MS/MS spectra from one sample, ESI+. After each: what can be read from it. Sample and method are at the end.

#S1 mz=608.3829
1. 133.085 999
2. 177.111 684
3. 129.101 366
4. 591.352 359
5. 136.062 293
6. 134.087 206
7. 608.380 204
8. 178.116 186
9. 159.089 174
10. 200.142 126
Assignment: Best structure, with high confidence: HO-PEG13-OH, OCCOCCOCCOCCOCCOCCOCCOCCOCCOCCOCCOCCOCCO (C26H54O14, [M+NH4]+). Likely class: Organooxygen compounds. It comes off at 3.9 min.
Peak assignments: 608.380: C26H58NO14+ (precursor) | 591.352: C26H55O14+ | 200.142: C14H18N+ | 177.111: C8H17O4+ | 133.085: C6H13O3+
Candidates for C26H54O14 [M+NH4]+, with the chance of each: HO-PEG13-OH, OCCOCCOCCOCCOCCOCCOCCOCCOCCOCCOCCOCCOCCO: 100% | not listed: 0%

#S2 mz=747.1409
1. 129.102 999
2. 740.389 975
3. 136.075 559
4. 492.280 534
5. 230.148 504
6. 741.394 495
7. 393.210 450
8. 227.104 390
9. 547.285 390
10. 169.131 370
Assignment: No confident match or formula. It comes off at 4.0 min.

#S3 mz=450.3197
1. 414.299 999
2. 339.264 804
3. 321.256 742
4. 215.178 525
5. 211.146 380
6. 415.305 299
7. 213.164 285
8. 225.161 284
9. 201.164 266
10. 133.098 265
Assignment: [M+H]+ of C26H43NO5: glycodeoxycholic acid, CC(CCC(=O)NCC(=O)O)C1CCC2C3CCC4CC(O)CCC4(C)C3CC(O)C12C, or an isomer much like it. Likely class: Steroids and steroid derivatives. It comes off at 7.2 min.
Peak assignments: 414.299: C26H40NO3+ | 321.256: C24H33+ | 215.178: C16H23+ | 213.164: C16H21+ | 211.146: C16H19+ | 201.164: C15H21+
Candidates for C26H43NO5 [M+H]+, with the chance of each: glycodeoxycholic acid, CC(CCC(=O)NCC(=O)O)C1CCC2C3CCC4CC(O)CCC4(C)C3CC(O)C12C: 38% | Glycoursodeoxycholic acid, CC(CCC(=O)NCC(=O)O)C1CCC2C3C(O)CC4CC(O)CCC4(C)C3CCC12C: 11% | Glycohyodeoxycholic acid, CC(CCC(=O)NCC(=O)O)C1CCC2C3CC(O)C4CC(O)CCC4(C)C3CCC12C: 5% | not listed: 46%

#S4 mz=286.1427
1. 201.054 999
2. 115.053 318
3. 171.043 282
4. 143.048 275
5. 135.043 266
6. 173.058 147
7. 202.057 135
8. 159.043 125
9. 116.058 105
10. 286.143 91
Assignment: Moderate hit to Piperine, O=C(C=CC=Cc1ccc2c(c1)OCO2)N1CCCCC1; C17H19NO3 as [M+H]+. The formula is firmer than the structure. Belongs to Alkaloids and derivatives. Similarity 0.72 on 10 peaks. It comes off at 7.4 min.
Peak assignments: 286.143: C17H20NO3+ (precursor) | 201.054: C12H9O3+ | 173.058: C11H9O2+ | 171.043: C11H7O2+ | 159.043: C10H7O2+ | 143.048: C10H7O+ | 135.043: C8H7O2+ | 115.053: C9H7+

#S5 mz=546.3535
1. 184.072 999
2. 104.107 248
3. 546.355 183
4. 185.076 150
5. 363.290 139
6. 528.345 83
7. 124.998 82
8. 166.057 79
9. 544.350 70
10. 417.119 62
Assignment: Ion C28H53NO7P+, likely [M+H]+ of C28H52NO7P; structure open. Likely class: Glycerophospholipids. It comes off at 8.8 min.
Peak assignments: 528.345: C28H51NO6P+ | 363.290: C23H39O3+ | 184.072: C5H15NO4P+ | 104.107: C5H14NO+

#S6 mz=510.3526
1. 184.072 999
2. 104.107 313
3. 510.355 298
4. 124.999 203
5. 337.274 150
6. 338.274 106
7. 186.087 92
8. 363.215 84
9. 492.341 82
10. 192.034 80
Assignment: LPC 17:0, C25H52NO7P, [M+H]+; lysophosphatidylcholine by its class-specific fragments. It comes off at 9.1 min.
Peak assignments: 510.355: C25H53NO7P+ (precursor) | 492.341: C25H51NO6P+ | 186.087: C5H17NO4P+ | 184.072: C5H15NO4P+ | 124.999: C2H6O4P+ | 104.107: C5H14NO+

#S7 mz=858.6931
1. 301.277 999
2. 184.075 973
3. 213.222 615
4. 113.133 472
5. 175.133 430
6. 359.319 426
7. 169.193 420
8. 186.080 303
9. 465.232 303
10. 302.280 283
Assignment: Level 3: PC 41:1 | C49H96NO8P | [M+H]+. It comes off at 12.7 min.
Peak assignments: 213.222: C14H29O+ | 184.075: C12H10NO+ | 175.133: C9H19O3+ | 113.133: C8H17+

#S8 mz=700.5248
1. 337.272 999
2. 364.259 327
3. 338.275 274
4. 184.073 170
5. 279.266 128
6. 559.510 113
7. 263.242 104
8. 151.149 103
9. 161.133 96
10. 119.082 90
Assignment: The ion is C39H75NO7P+. Likely class: Glycerophospholipids. It comes off at 13.4 min.
Peak assignments: 559.510: C37H67O3+ | 337.272: C21H37O3+ | 279.266: C19H35O+ | 184.073: C5H15NO4P+ | 161.133: C12H17+ | 151.149: C11H19+

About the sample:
Organism: Homo sapiens
Mass spectrometer: maXis
Sample: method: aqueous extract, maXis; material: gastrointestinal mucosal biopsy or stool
Project: Human dataset
Keywords: Human, Gastrointestinal tract
Repository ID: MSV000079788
